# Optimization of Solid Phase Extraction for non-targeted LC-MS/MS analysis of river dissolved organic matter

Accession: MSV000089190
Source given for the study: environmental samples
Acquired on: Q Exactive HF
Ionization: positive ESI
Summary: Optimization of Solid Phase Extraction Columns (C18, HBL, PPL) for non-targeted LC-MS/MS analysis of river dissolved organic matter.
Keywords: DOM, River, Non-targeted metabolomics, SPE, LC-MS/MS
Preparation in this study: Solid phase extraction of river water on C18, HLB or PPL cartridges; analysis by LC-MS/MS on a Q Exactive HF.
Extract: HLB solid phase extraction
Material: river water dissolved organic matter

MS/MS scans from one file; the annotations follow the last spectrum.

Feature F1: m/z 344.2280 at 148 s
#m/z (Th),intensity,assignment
89.060,999,C4H9O2+ from *CCOCCO
133.086,443,C6H13O3+ from *CCOCCOCCO
103.039,142,C4H7O3+
87.045,122,C4H7O2+
177.112,82,C8H17O4+ from *CCOCCOCCOCCO
74.097,65,
Feature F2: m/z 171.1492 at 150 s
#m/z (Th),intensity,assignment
89.071,999,C3H9N2O+ (loss of C6H10)
72.045,990,C3H6NO+ (loss of C6H13N)
171.149,877,C9H19N2O+ (precursor)
83.086,256,C6H11+ (loss of C3H8N2O)
111.044,178,
55.055,98,C4H7+
143.086,61,
125.060,48,
156.094,40,
Feature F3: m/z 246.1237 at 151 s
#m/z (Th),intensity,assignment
228.113,999,C13H14N3O+ (loss of H2O)
83.061,575,C4H7N2+
104.050,462,C7H6N+
204.113,461,C11H14N3O+ (loss of C2H2O)
56.050,197,C3H6N+
159.092,127,C10H11N2+ (loss of C3H5NO2)
246.123,119,C13H16N3O2+ (precursor)
187.087,78,C11H11N2O+ from *c1c(C)n(C)n(-c2ccccc2)c1=O
94.066,53,C6H8N+
173.071,40,C10H9N2O+ (loss of C3H7NO)
Feature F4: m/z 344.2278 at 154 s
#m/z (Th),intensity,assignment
89.060,999,C4H9O2+
133.086,492,C6H13O3+
74.097,282,
221.128,236,
154.086,118,C8H12NO2+
177.112,109,C8H17O4+
309.097,104,
222.790,97,
263.092,91,
222.810,85,
245.079,77,
291.086,72,
326.109,65,
108.081,63,
99.044,60,C5H7O2+
70.943,58,
135.891,56,
Feature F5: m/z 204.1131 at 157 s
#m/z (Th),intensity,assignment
56.050,999,C3H6N+
204.113,210,C11H14N3O+ (precursor)
83.061,173,C4H7N2+
94.066,173,C6H8N+
159.092,144,C10H11N2+ (loss of CH3NO)
85.076,113,C4H9N2+
187.087,101,C11H11N2O+ (loss of NH3)
158.059,92,C10H8NO+ (loss of CH6N2)
146.060,59,C9H8NO+ (loss of C2H6N2)
Feature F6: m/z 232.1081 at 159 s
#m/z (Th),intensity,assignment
83.061,999,C4H7N2+
56.050,950,C3H6N+
214.097,894,C12H12N3O+ (loss of H2O)
104.050,789,C7H6N+
232.108,551,C12H14N3O2+ (precursor)
204.113,534,C11H14N3O+ (loss of CO)
159.092,166,C10H11N2+ (loss of C2H3NO2)
187.087,157,C11H11N2O+ (loss of CH3NO)
94.066,140,C6H8N+
85.077,110,C4H9N2+
146.060,60,C9H8NO+ (loss of C3H6N2O)
173.071,57,C10H9N2O+ (loss of C2H5NO)
111.056,55,C5H7N2O+
Feature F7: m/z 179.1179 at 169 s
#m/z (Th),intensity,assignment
152.107,999,C9H14NO+ (loss of HCN)
179.119,140,C10H15N2O+ (precursor)
94.066,118,C6H8N+ (loss of C4H7NO)
105.070,111,C8H9+ (loss of C2H6N2O)
133.065,101,C9H9O+ (loss of CH6N2)
133.101,100,
119.085,78,C9H11+ (loss of CH4N2O)
69.034,76,C4H5O+
119.050,72,C8H7O+ (loss of C2H8N2)
151.075,71,
134.096,63,C9H12N+ (loss of CH3NO)
137.059,56,
161.096,53,
91.054,52,C7H7+ (loss of C3H8N2O)
161.071,48,
67.055,48,C5H7+
161.059,46,
109.065,40,C7H9O+ (loss of C3H6N2)
Feature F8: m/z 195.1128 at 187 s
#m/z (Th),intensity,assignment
149.107,999,C9H13N2+ (loss of CH2O2)
195.114,414,C10H15N2O2+ (precursor)
177.103,341,C10H13N2O+ (loss of H2O)
123.092,220,C7H11N2+ (loss of C3H4O2)
135.081,58,C9H11O+ (loss of CH4N2O)
149.059,51,C9H9O2+ (loss of CH6N2)
93.070,48,C7H9+
107.085,45,C8H11+ (loss of C2H4N2O2)
138.066,44,
121.065,43,C8H9O+ (loss of C2H6N2O)
Feature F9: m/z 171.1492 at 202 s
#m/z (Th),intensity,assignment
72.045,999,C3H6NO+ (loss of C6H13N)
89.071,955,C3H9N2O+ (loss of C6H10)
171.149,778,C9H19N2O+ (precursor)
83.086,277,C6H11+ (loss of C3H8N2O)
156.094,132,
143.085,131,
55.055,127,C4H7+
111.081,51,C7H11O+ (loss of C2H8N2)
128.062,44,
148.977,42,
Feature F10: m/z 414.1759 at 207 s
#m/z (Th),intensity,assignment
74.097,999,
333.133,134,C18H21O6+ (loss of CH7NO3)
379.141,121,
57.070,112,C4H9+
287.128,111,C17H19O4+
315.121,98,
173.096,73,C12H13O+
231.100,66,
103.039,64,C4H7O3+
245.119,61,
83.049,61,C5H7O+
95.050,60,C6H7O+
162.167,60,
325.146,60,
217.121,59,
97.065,58,C6H9O+
103.912,54,
247.130,53,
247.097,51,C14H15O4+
Feature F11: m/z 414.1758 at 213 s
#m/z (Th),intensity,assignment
74.097,999,
333.133,126,C18H21O6+ (loss of CH7NO3)
57.070,120,C4H9+
315.122,78,C18H19O5+ (loss of CH9NO4)
333.094,74,
191.070,73,C11H11O3+
205.086,72,C12H13O3+
304.030,68,
247.095,63,
236.915,61,
227.104,57,
211.146,53,
177.055,51,C10H9O3+
69.034,51,C4H5O+
259.244,50,
Feature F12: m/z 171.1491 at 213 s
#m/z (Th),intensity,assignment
89.071,999,C3H9N2O+ (loss of C6H10)
72.045,896,C3H6NO+ (loss of C6H13N)
171.149,831,C9H19N2O+ (precursor)
83.086,288,C6H11+ (loss of C3H8N2O)
55.055,139,C4H7+
143.086,109,
156.094,98,
125.096,78,C8H13O+ (loss of CH6N2)
107.086,53,C8H11+ (loss of CH8N2O)
111.044,44,
148.977,44,
128.062,42,
67.055,42,C5H7+
83.050,41,C5H7O+ (loss of C4H12N2)
Feature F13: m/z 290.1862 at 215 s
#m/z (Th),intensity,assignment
205.134,999,C12H17N2O+ (loss of C4H7NO)
178.123,332,C11H16NO+
179.118,299,C10H15N2O+
152.107,273,C9H14NO+
137.083,95,
86.061,68,C4H8NO+
Feature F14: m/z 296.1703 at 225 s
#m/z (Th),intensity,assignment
59.050,999,C3H7O+
131.070,690,C6H11O3+
103.076,206,C5H11O2+
219.266,46,
Feature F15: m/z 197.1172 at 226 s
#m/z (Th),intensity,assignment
179.107,999,C11H15O2+ (loss of H2O)
197.117,576,C11H17O3+ (precursor)
135.117,516,C10H15+ (loss of CH2O3)
107.086,514,C8H11+ (loss of C3H6O3)
133.101,501,C10H13+ (loss of CH2O2 + H2O)
161.096,370,C11H13O+ (loss of 2 H2O)
93.070,181,C7H9+
105.070,123,C8H9+ (loss of C3H8O3)
151.112,97,C10H15O+ (loss of CH2O2)
151.076,77,C9H11O2+ (loss of C2H6O)
95.050,74,C6H7O+
137.097,73,C9H13O+ (loss of C2H4O2)
119.086,67,C9H11+ (loss of C2H6O3)
109.101,62,C8H13+ (loss of C3H4O3)
169.101,57,
91.055,53,C7H7+
137.060,53,C8H9O2+ (loss of C3H8O)
121.065,49,C8H9O+ (loss of C3H8O2)
109.065,49,C7H9O+ (loss of C4H8O2)
123.081,45,C8H11O+ (loss of C3H6O2)
95.086,42,C7H11+
Feature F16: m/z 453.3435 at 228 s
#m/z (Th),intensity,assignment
453.344,999,C24H45N4O4+ (precursor)
435.333,915,C24H43N4O3+ (loss of H2O)
114.092,842,C6H12NO+
209.165,744,C12H21N2O+
322.249,593,C18H32N3O2+
96.081,342,C6H10N+
74.097,263,C4H12N+
226.191,243,C12H24N3O+
228.160,180,C12H22NO3+
227.176,147,C12H23N2O2+
113.107,144,C6H13N2+
69.071,84,C5H9+
208.180,63,C12H22N3+
93.070,58,C7H9+
62.901,53,
107.085,50,C8H11+
182.791,49,
197.097,49,C14H13O+
62.053,44,
Feature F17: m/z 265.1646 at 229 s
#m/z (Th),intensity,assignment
59.050,999,C3H7O+
131.070,231,C6H11O3+
103.076,104,C5H11O2+
Feature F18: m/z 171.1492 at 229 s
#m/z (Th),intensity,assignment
89.071,999,C3H9N2O+ (loss of C6H10)
72.045,906,C3H6NO+ (loss of C6H13N)
171.149,905,C9H19N2O+ (precursor)
83.086,273,C6H11+ (loss of C3H8N2O)
156.094,130,
55.055,129,C4H7+
143.086,115,
128.063,59,
69.070,53,C5H9+
107.086,45,C8H11+ (loss of CH8N2O)
148.977,41,
Feature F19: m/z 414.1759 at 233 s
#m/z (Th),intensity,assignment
74.097,999,
103.039,218,C4H7O3+
333.133,103,C18H21O6+ (loss of CH7NO3)
315.120,102,
185.096,89,C13H13O+
57.070,88,C4H9+
351.146,88,
361.128,82,C19H21O7+ (loss of 2 H2O + NH3)
229.122,69,C15H17O2+
273.112,68,C16H17O4+
343.116,67,
109.101,66,C8H13+
107.086,64,C8H11+
109.064,60,
Feature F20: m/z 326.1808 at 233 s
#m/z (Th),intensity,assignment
59.050,999,C3H7O+
117.055,944,C5H9O3+
218.083,108,
74.097,75,
Feature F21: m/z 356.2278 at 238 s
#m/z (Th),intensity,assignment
103.039,999,C4H7O3+
74.097,220,
147.065,154,C6H11O4+
59.050,73,C3H7O+
87.044,72,C4H7O2+
119.071,71,C5H11O3+
321.133,71,
219.258,61,
275.128,56,
257.116,56,
229.123,52,
89.060,52,C4H9O2+
271.144,51,
124.076,50,
Feature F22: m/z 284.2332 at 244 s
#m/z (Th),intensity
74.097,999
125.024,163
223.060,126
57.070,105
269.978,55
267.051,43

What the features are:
F1 (344.2280): heptaethylene glycol, OCCOCCOCCOCCOCCOCCOCCO; C14H30O8, [M+NH4]+. No standard was run.
Structure candidates for C14H30O8 [M+NH4]+, most likely first: heptaethylene glycol, OCCOCCOCCOCCOCCOCCOCCO, p=0.93; none of these, p=0.07
F2 (171.1492): C9H19N2O+; most likely C9H18N2O as [M+H]+. No structure assigned.
Structure candidates for C9H18N2O [M+H]+, most likely first: 3-Cyclohexyl-1,1-dimethylurea, CN(C)C(=O)NC1CCCCC1, p=0.41; none of these, p=0.59
F3 (246.1237): Level 2: 4-Acetamidoantipyrine | C13H15N3O2 | [M+H]+ | C(C)(=O)Nc1c(C)n(C)n(-c2ccccc2)c1=O
F4 (344.2278): The ion is C14H34NO8+. Likely class: Organooxygen compounds.
F5 (204.1131): Level 2: 4-Aminoantipyrine | C11H13N3O | [M+H]+ | Cc1c(N)c(=O)n(-c2ccccc2)n1C Co-elutes with F6, which gives this ion as a fragment: possibly formed in the source.
F6 (232.1081): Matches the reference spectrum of 4-Formylaminoantipyrine. Formula C12H13N3O2, ion [M+H]+, structure Cc1c(NC=O)c(=O)n(-c2ccccc2)n1C. (Azoles)
F7 (179.1179): The ion is C10H15N2O+.
F8 (195.1128): The ion is C10H15N2O2+.
F9 (171.1492): C9H19N2O+; most likely C9H18N2O as [M+H]+. No structure assigned.
Structure candidates for C9H18N2O [M+H]+, most likely first: 3-Cyclohexyl-1,1-dimethylurea, CN(C)C(=O)NC1CCCCC1, p=0.37; none of these, p=0.63
F10 (414.1759): The ion is C19H28NO9+.
F11 (414.1758): The ion is C19H28NO9+.
F12 (171.1491): C9H19N2O+; most likely C9H18N2O as [M+H]+. No structure assigned.
Structure candidates for C9H18N2O [M+H]+, most likely first: 3-Cyclohexyl-1,1-dimethylurea, CN(C)C(=O)NC1CCCCC1, p=0.26; none of these, p=0.74
F13 (290.1862): Best ion formula, uncertain: C16H24N3O2+.
F14 (296.1703): C12H26NO7+; most likely C12H22O7 as [M+NH4]+. No structure assigned. Likely class: Carboxylic acids and derivatives.
F15 (197.1172): C11H16O3, seen as [M+H]+. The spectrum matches Loliolide, CC1(C)CC(O)CC2(C)OC(=O)C=C12 (MSI level 2).
F16 (453.3435): The ion is C24H45N4O4+. Likely class: Lactams.
F17 (265.1646): C12H25O6+; most likely C12H24O6 as [M+H]+. No structure assigned.
Structure candidates for C12H24O6 [M+H]+, most likely first: CC(O)COC(C)COC(C)COC(C)C(=O)O (in silico), p=0.16; 2-[2-(2-hydroxypropoxy)propoxy]propyl 2-hydroxypropanoate, CC(O)COC(C)COC(C)COC(=O)C(C)O, p=0.11; CC(CO)OCC(C)OCC(C)OCC(O)C=O, p=0.03; none of these, p=0.70
F18 (171.1492): C9H19N2O+; most likely C9H18N2O as [M+H]+. No structure assigned.
Structure candidates for C9H18N2O [M+H]+, most likely first: 3-Cyclohexyl-1,1-dimethylurea, CN(C)C(=O)NC1CCCCC1, p=0.37; none of these, p=0.63
F19 (414.1759): The ion is C19H28NO9+.
F20 (326.1808): C13H28NO8+; most likely C13H24O8 as [M+NH4]+. No structure assigned.
F21 (356.2278): The ion is C15H34NO8+.
F22 (284.2332): No confident match or formula.
